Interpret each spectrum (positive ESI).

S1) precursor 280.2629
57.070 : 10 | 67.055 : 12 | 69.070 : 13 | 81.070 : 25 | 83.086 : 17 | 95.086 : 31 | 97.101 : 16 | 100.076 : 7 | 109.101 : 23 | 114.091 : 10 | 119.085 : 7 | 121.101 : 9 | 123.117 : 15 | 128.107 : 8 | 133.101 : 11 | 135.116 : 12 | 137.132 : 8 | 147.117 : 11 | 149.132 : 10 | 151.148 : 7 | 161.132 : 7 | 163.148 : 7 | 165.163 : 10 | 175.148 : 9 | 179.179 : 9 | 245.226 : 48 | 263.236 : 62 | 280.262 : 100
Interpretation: Ion formula C18H34NO+; adduct and structure open. Class: Fatty Acyls. Estimated probability 1.00. Elutes at 16.0 min.
Annotated peaks: 57.070 C4H9+; 67.055 C5H7+; 69.070 C5H9+; 81.070 C6H9+; 83.086 C6H11+; 95.086 C7H11+; 97.101 C7H13+; 100.076 C5H10NO+; 109.101 C8H13+; 114.091 C6H12NO+; 119.085 C9H11+; 121.101 C9H13+; 123.117 C9H15+; 128.107 C7H14NO+; 133.101 C10H13+; 135.116 C10H15+; 137.132 C10H17+; 147.117 C11H15+; 149.132 C11H17+; 151.148 C11H19+; 163.148 C12H19+; 165.163 C12H21+; 179.179 C13H23+; 245.226 C18H29+; 263.236 C18H31O+; 280.262 precursor

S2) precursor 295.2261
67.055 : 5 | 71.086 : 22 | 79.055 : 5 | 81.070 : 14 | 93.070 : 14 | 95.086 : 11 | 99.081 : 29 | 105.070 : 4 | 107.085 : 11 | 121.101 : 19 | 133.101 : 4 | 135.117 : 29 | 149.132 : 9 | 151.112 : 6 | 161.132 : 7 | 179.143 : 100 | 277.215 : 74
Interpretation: C18H31O3+; most likely C18H30O3 as [M+H]+. No structure assigned. Estimated probability 0.92. Elutes at 15.6 min.
Annotated peaks: 67.055 C5H7+; 71.086 C5H11+; 79.055 C6H7+; 81.070 C6H9+; 93.070 C7H9+; 95.086 C7H11+; 99.081 C6H11O+; 105.070 C8H9+; 107.085 C8H11+; 121.101 C9H13+; 133.101 C10H13+; 135.117 C10H15+; 149.132 C11H17+; 151.112 C10H15O+; 161.132 C12H17+; 179.143 C12H19O+; 277.215 C18H29O2+

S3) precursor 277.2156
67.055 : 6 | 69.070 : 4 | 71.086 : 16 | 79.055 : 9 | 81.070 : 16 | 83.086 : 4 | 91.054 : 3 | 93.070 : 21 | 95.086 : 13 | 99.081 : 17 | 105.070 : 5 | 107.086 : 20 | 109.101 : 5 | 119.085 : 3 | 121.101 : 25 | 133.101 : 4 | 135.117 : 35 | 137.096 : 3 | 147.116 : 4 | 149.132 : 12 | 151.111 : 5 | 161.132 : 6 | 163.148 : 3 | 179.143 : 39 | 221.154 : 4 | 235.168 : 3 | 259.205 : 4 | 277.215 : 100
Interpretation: Ion formula C18H29O2+; adduct and structure open. Estimated probability 1.00. Elutes at 15.6 min.
Annotated peaks: 67.055 C5H7+; 69.070 C5H9+; 71.086 C5H11+; 79.055 C6H7+; 81.070 C6H9+; 83.086 C6H11+; 91.054 C7H7+; 93.070 C7H9+; 95.086 C7H11+; 99.081 C6H11O+; 105.070 C8H9+; 107.086 C8H11+; 109.101 C8H13+; 119.085 C9H11+; 121.101 C9H13+; 133.101 C10H13+; 135.117 C10H15+; 137.096 C9H13O+; 147.116 C11H15+; 149.132 C11H17+; 151.111 C10H15O+; 161.132 C12H17+; 163.148 C12H19+; 179.143 C12H19O+; 221.154 C14H21O2+; 235.168 C15H23O2+; 259.205 C18H27O+; 277.215 precursor

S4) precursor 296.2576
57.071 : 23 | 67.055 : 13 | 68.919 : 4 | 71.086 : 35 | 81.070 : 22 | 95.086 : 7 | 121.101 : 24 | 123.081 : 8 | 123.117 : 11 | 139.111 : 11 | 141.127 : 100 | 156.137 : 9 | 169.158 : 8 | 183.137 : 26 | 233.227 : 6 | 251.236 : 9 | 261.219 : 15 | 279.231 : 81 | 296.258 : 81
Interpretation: Ion formula C18H34NO2+; adduct and structure open. Estimated probability 1.00. Elutes at 15.4 min.
Annotated peaks: 57.071 C4H9+; 67.055 C5H7+; 71.086 C5H11+; 81.070 C6H9+; 95.086 C7H11+; 121.101 C9H13+; 123.081 C8H11O+; 123.117 C9H15+; 139.111 C9H15O+; 141.127 C9H17O+; 156.137 C9H18NO+; 169.158 C11H21O+; 183.137 C11H19O2+; 233.227 C17H29+; 251.236 C17H31O+; 279.231 C18H31O2+; 296.258 precursor

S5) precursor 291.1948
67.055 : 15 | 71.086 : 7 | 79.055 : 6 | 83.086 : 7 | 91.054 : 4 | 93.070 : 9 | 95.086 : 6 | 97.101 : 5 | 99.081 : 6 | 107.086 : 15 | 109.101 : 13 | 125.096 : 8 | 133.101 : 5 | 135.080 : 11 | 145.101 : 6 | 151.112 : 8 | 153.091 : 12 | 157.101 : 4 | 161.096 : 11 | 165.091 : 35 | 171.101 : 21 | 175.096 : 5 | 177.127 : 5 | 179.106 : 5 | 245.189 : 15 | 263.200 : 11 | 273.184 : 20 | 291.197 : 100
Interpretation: No annotation. Elutes at 15.0 min.

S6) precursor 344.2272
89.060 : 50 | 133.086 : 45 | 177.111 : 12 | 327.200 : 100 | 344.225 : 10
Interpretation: heptaethylene glycol, OCCOCCOCCOCCOCCOCCOCCO; C14H30O8, [M+NH4]+. No standard was run. Class: Organooxygen compounds. Estimated probability 0.94. Elutes at 16.0 min.
Candidates for C14H30O8 [M+NH4]+, with the chance of each: heptaethylene glycol, OCCOCCOCCOCCOCCOCCOCCO 0.94; not listed 0.06
Annotated peaks: 89.060 C4H9O2+; 133.086 C6H13O3+; 177.111 C8H17O4+; 327.200 C14H31O8+; 344.225 precursor

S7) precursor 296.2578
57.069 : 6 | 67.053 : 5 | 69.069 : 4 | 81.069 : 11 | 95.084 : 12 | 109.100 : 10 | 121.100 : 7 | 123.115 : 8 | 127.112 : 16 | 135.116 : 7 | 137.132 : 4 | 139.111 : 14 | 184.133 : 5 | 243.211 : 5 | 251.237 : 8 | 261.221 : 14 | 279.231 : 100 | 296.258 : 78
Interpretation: Ion formula C18H34NO2+; adduct and structure open. Estimated probability 0.99. Elutes at 15.2 min.
Annotated peaks: 57.069 C4H9+; 67.053 C5H7+; 69.069 C5H9+; 127.112 C8H15O+; 135.116 C10H15+; 137.132 C10H17+; 139.111 C9H15O+; 184.133 C10H18NO2+; 243.211 C18H27+; 251.237 C17H31O+; 261.221 C18H29O+; 279.231 C18H31O2+; 296.258 precursor

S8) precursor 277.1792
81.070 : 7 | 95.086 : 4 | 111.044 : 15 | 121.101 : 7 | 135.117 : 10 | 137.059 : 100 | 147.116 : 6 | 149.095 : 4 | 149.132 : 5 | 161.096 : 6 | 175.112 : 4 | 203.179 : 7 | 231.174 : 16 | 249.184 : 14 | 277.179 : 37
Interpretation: Ion formula C17H25O3+; adduct and structure open. Estimated probability 1.00. Elutes at 16.0 min.
Annotated peaks: 81.070 C6H9+; 95.086 C7H11+; 111.044 C6H7O2+; 121.101 C9H13+; 135.117 C10H15+; 137.059 C8H9O2+; 147.116 C11H15+; 149.095 C10H13O+; 149.132 C11H17+; 161.096 C11H13O+; 175.112 C12H15O+; 203.179 C15H23+; 231.174 C16H23O+; 249.184 C16H25O2+; 277.179 precursor

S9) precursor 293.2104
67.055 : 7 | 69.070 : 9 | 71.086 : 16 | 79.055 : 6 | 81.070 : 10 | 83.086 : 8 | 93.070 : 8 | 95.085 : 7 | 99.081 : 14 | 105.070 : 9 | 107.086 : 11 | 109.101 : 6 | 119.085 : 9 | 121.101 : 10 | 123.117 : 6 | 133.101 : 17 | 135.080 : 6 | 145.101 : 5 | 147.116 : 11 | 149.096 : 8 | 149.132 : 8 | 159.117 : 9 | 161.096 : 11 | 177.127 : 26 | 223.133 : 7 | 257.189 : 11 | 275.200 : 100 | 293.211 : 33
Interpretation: Ion formula C18H29O3+; adduct and structure open. Estimated probability 1.00. Elutes at 15.2 min.
Annotated peaks: 67.055 C5H7+; 69.070 C5H9+; 71.086 C5H11+; 79.055 C6H7+; 81.070 C6H9+; 83.086 C6H11+; 93.070 C7H9+; 95.085 C7H11+; 99.081 C6H11O+; 105.070 C8H9+; 107.086 C8H11+; 109.101 C8H13+; 119.085 C9H11+; 121.101 C9H13+; 123.117 C9H15+; 133.101 C10H13+; 135.080 C9H11O+; 145.101 C11H13+; 147.116 C11H15+; 149.096 C10H13O+; 149.132 C11H17+; 159.117 C12H15+; 161.096 C11H13O+; 177.127 C12H17O+; 223.133 C13H19O3+; 257.189 C18H25O+; 275.200 C18H27O2+; 293.211 precursor

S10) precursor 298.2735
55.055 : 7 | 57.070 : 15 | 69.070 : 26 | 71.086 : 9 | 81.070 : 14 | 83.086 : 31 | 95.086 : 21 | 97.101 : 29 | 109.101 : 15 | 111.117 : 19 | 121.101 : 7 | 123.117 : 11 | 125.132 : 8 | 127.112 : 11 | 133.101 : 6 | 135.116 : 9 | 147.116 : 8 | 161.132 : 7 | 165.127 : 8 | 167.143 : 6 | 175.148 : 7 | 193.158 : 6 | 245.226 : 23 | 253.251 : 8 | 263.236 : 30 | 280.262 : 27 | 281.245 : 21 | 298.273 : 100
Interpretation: Ion formula C18H36NO2+; adduct and structure open. Estimated probability 1.00. Elutes at 15.9 min.
Annotated peaks: 55.055 C4H7+; 57.070 C4H9+; 69.070 C5H9+; 71.086 C5H11+; 81.070 C6H9+; 83.086 C6H11+; 95.086 C7H11+; 97.101 C7H13+; 109.101 C8H13+; 111.117 C8H15+; 121.101 C9H13+; 123.117 C9H15+; 125.132 C9H17+; 127.112 C8H15O+; 133.101 C10H13+; 135.116 C10H15+; 147.116 C11H15+; 161.132 C12H17+; 167.143 C11H19O+; 245.226 C18H29+; 253.251 C17H33O+; 263.236 C18H31O+; 280.262 C18H34NO+; 298.273 precursor

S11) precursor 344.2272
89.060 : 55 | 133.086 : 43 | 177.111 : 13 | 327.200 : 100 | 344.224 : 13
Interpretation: heptaethylene glycol, OCCOCCOCCOCCOCCOCCOCCO; C14H30O8, [M+NH4]+. No standard was run. Class: Organooxygen compounds. Estimated probability 0.94. Elutes at 15.8 min.
Candidates for C14H30O8 [M+NH4]+, with the chance of each: heptaethylene glycol, OCCOCCOCCOCCOCCOCCOCCO 0.94; not listed 0.06
Annotated peaks: 89.060 C4H9O2+; 133.086 C6H13O3+; 177.111 C8H17O4+; 327.200 C14H31O8+; 344.224 precursor

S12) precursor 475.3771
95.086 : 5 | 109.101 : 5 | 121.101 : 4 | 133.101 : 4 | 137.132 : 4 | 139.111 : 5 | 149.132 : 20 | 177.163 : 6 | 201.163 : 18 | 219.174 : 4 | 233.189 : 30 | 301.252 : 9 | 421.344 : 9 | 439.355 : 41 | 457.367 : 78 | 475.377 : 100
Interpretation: Ion formula C30H51O4+; adduct and structure open. Estimated probability 1.00. Elutes at 15.3 min.
Annotated peaks: 95.086 C7H11+; 109.101 C8H13+; 121.101 C9H13+; 133.101 C10H13+; 137.132 C10H17+; 139.111 C9H15O+; 149.132 C11H17+; 177.163 C13H21+; 201.163 C15H21+; 219.174 C15H23O+; 233.189 C16H25O+; 301.252 C21H33O+; 439.355 C30H47O2+; 457.367 C30H49O3+; 475.377 precursor

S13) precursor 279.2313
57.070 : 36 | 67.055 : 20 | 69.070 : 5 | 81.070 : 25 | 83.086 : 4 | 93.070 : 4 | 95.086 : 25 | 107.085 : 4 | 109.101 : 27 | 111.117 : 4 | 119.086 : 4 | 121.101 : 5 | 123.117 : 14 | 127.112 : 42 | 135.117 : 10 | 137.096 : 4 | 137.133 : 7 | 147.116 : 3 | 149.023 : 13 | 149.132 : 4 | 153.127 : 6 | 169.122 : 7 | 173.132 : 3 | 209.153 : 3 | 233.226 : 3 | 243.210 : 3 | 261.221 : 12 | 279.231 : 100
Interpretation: Ion formula C18H31O2+; adduct and structure open. Estimated probability 1.00. Elutes at 15.1 min.
Annotated peaks: 57.070 C4H9+; 67.055 C5H7+; 69.070 C5H9+; 81.070 C6H9+; 83.086 C6H11+; 93.070 C7H9+; 95.086 C7H11+; 107.085 C8H11+; 109.101 C8H13+; 111.117 C8H15+; 119.086 C9H11+; 121.101 C9H13+; 123.117 C9H15+; 127.112 C8H15O+; 135.117 C10H15+; 137.096 C9H13O+; 137.133 C10H17+; 147.116 C11H15+; 149.132 C11H17+; 153.127 C10H17O+; 169.122 C10H17O2+; 209.153 C13H21O2+; 233.226 C17H29+; 243.210 C18H27+; 261.221 C18H29O+; 279.231 precursor

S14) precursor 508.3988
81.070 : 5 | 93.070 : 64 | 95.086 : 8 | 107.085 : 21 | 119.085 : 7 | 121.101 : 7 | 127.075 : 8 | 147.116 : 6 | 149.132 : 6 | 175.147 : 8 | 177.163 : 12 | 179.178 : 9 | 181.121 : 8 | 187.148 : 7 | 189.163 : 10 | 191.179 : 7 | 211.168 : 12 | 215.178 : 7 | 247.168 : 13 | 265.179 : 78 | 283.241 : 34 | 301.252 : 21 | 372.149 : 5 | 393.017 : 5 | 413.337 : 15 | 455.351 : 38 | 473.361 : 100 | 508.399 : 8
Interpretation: C30H54NO5+; most likely C30H50O5 as [M+NH4]+. No structure assigned. Estimated probability 0.91. Elutes at 15.8 min.
Annotated peaks: 81.070 C6H9+; 93.070 C7H9+; 95.086 C7H11+; 107.085 C8H11+; 119.085 C9H11+; 121.101 C9H13+; 127.075 C7H11O2+; 149.132 C11H17+; 175.147 C13H19+; 177.163 C13H21+; 181.121 C11H17O2+; 187.148 C14H19+; 189.163 C14H21+; 191.179 C14H23+; 211.168 C13H23O2+; 215.178 C16H23+; 247.168 C16H23O2+; 265.179 C16H25O3+; 301.252 C21H33O+; 455.351 C30H47O3+; 473.361 C30H49O4+; 508.399 precursor

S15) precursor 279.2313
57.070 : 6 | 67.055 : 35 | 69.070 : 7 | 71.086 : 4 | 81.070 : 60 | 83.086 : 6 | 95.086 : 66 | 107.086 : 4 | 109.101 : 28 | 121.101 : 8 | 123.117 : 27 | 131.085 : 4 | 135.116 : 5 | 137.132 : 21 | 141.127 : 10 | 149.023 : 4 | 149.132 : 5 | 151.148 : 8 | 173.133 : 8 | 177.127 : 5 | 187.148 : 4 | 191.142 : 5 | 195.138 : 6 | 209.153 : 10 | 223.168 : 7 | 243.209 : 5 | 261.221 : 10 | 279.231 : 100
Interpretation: Ion formula C18H31O2+; adduct and structure open. Class: Fatty Acyls. Estimated probability 1.00. Elutes at 15.3 min.
Annotated peaks: 57.070 C4H9+; 67.055 C5H7+; 69.070 C5H9+; 71.086 C5H11+; 81.070 C6H9+; 83.086 C6H11+; 95.086 C7H11+; 107.086 C8H11+; 109.101 C8H13+; 121.101 C9H13+; 123.117 C9H15+; 131.085 C10H11+; 135.116 C10H15+; 137.132 C10H17+; 141.127 C9H17O+; 149.132 C11H17+; 151.148 C11H19+; 177.127 C12H17O+; 191.142 C13H19O+; 195.138 C12H19O2+; 209.153 C13H21O2+; 223.168 C14H23O2+; 261.221 C18H29O+; 279.231 precursor

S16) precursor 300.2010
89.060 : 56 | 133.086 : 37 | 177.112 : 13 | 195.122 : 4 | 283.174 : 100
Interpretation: Hexaethylene glycol, OCCOCCOCCOCCOCCOCCO; C12H26O7, [M+NH4]+. No standard was run. Estimated probability 0.93. Elutes at 15.9 min.
Candidates for C12H26O7 [M+NH4]+, with the chance of each: Hexaethylene glycol, OCCOCCOCCOCCOCCOCCO 0.93; not listed 0.07
Annotated peaks: 89.060 C4H9O2+; 133.086 C6H13O3+; 195.122 C8H19O5+; 283.174 C12H27O7+

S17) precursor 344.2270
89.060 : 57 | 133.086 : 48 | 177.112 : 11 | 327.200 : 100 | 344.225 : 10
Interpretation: heptaethylene glycol, OCCOCCOCCOCCOCCOCCOCCO; C14H30O8, [M+NH4]+. No standard was run. Class: Organooxygen compounds. Estimated probability 0.94. Elutes at 15.4 min.
Candidates for C14H30O8 [M+NH4]+, with the chance of each: heptaethylene glycol, OCCOCCOCCOCCOCCOCCOCCO 0.94; not listed 0.06
Annotated peaks: 89.060 C4H9O2+; 133.086 C6H13O3+; 177.112 C8H17O4+; 327.200 C14H31O8+; 344.225 precursor

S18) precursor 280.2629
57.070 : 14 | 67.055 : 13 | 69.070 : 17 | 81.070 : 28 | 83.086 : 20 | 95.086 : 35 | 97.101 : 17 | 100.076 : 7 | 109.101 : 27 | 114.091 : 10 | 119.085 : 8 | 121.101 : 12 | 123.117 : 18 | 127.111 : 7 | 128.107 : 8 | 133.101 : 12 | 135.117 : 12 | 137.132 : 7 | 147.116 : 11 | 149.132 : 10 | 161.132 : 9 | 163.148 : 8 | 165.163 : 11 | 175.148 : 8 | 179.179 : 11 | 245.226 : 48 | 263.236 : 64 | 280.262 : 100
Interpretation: Ion formula C18H34NO+; adduct and structure open. Estimated probability 0.91. Elutes at 15.1 min.
Annotated peaks: 57.070 C4H9+; 67.055 C5H7+; 69.070 C5H9+; 81.070 C6H9+; 83.086 C6H11+; 95.086 C7H11+; 97.101 C7H13+; 100.076 C5H10NO+; 109.101 C8H13+; 114.091 C6H12NO+; 119.085 C9H11+; 121.101 C9H13+; 123.117 C9H15+; 127.111 C8H15O+; 128.107 C7H14NO+; 133.101 C10H13+; 135.117 C10H15+; 137.132 C10H17+; 147.116 C11H15+; 149.132 C11H17+; 163.148 C12H19+; 165.163 C12H21+; 179.179 C13H23+; 245.226 C18H29+; 263.236 C18H31O+; 280.262 precursor

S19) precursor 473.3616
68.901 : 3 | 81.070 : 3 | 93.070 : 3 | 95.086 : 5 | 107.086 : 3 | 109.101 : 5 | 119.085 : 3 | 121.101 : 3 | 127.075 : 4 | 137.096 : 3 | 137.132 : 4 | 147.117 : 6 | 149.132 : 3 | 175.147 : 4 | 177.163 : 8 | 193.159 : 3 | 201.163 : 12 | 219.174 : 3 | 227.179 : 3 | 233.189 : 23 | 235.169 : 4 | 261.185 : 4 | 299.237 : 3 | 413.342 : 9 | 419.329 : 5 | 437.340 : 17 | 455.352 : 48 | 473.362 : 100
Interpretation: Ion formula C30H49O4+; adduct and structure open. Estimated probability 1.00. Elutes at 15.5 min.
Annotated peaks: 81.070 C6H9+; 93.070 C7H9+; 95.086 C7H11+; 107.086 C8H11+; 109.101 C8H13+; 119.085 C9H11+; 121.101 C9H13+; 127.075 C7H11O2+; 137.096 C9H13O+; 137.132 C10H17+; 147.117 C11H15+; 149.132 C11H17+; 175.147 C13H19+; 177.163 C13H21+; 193.159 C13H21O+; 201.163 C15H21+; 219.174 C15H23O+; 227.179 C17H23+; 233.189 C16H25O+; 235.169 C15H23O2+; 261.185 C17H25O2+; 299.237 C21H31O+; 413.342 C28H45O2+; 419.329 C30H43O+; 437.340 C30H45O2+; 455.352 C30H47O3+; 473.362 precursor

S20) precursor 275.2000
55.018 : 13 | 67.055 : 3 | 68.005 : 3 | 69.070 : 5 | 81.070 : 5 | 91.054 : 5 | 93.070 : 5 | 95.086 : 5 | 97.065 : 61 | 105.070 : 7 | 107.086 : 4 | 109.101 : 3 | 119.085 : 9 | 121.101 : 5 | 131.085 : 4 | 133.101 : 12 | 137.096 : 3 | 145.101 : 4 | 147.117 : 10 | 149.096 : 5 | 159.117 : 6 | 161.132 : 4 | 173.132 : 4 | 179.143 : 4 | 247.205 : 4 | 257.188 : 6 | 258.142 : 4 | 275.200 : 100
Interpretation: Ion formula C18H27O2+; adduct and structure open. Estimated probability 1.00. Elutes at 15.0 min.
Annotated peaks: 55.018 C3H3O+; 67.055 C5H7+; 69.070 C5H9+; 81.070 C6H9+; 91.054 C7H7+; 93.070 C7H9+; 95.086 C7H11+; 97.065 C6H9O+; 105.070 C8H9+; 107.086 C8H11+; 109.101 C8H13+; 119.085 C9H11+; 121.101 C9H13+; 131.085 C10H11+; 133.101 C10H13+; 137.096 C9H13O+; 145.101 C11H13+; 147.117 C11H15+; 149.096 C10H13O+; 159.117 C12H15+; 161.132 C12H17+; 173.132 C13H17+; 179.143 C12H19O+; 247.205 C17H27O+; 275.200 precursor

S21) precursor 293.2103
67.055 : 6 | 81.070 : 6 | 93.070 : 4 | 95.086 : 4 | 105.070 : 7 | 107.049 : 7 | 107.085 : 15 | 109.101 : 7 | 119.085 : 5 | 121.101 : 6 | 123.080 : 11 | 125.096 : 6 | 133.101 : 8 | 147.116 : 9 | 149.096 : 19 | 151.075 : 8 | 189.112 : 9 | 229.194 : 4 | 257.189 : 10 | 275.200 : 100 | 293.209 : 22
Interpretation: Ion formula C18H29O3+; adduct and structure open. Estimated probability 0.99. Elutes at 15.4 min.
Annotated peaks: 67.055 C5H7+; 81.070 C6H9+; 93.070 C7H9+; 95.086 C7H11+; 105.070 C8H9+; 107.049 C7H7O+; 107.085 C8H11+; 109.101 C8H13+; 119.085 C9H11+; 121.101 C9H13+; 123.080 C8H11O+; 125.096 C8H13O+; 133.101 C10H13+; 147.116 C11H15+; 149.096 C10H13O+; 151.075 C9H11O2+; 229.194 C17H25+; 257.189 C18H25O+; 275.200 C18H27O2+; 293.209 precursor

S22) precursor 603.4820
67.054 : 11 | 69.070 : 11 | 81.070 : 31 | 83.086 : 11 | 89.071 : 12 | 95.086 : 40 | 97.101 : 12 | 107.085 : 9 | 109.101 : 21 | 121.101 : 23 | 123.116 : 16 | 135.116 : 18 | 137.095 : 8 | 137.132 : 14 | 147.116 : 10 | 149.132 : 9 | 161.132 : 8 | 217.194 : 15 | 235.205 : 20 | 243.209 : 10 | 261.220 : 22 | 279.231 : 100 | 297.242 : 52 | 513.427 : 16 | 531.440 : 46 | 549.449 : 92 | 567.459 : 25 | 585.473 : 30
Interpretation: C34H67O8+; most likely C34H66O8 as [M+H]+. No structure assigned. Estimated probability 0.93. Elutes at 15.1 min.
Annotated peaks: 67.054 C5H7+; 69.070 C5H9+; 81.070 C6H9+; 83.086 C6H11+; 95.086 C7H11+; 97.101 C7H13+; 107.085 C8H11+; 109.101 C8H13+; 121.101 C9H13+; 123.116 C9H15+; 135.116 C10H15+; 137.095 C9H13O+; 137.132 C10H17+; 147.116 C11H15+; 149.132 C11H17+; 161.132 C12H17+; 217.194 C16H25+; 235.205 C16H27O+; 261.220 C18H29O+; 279.231 C18H31O2+; 297.242 C18H33O3+; 531.440 C34H59O4+; 549.449 C34H61O5+; 585.473 C34H65O7+

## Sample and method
Organism: Solanum cladotrichum
Acquired on: Q Exactive Plus
Preparation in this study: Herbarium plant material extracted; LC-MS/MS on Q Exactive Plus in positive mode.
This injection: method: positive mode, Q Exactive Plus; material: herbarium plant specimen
Data set: RFA Herbarium Solanum samples 2018
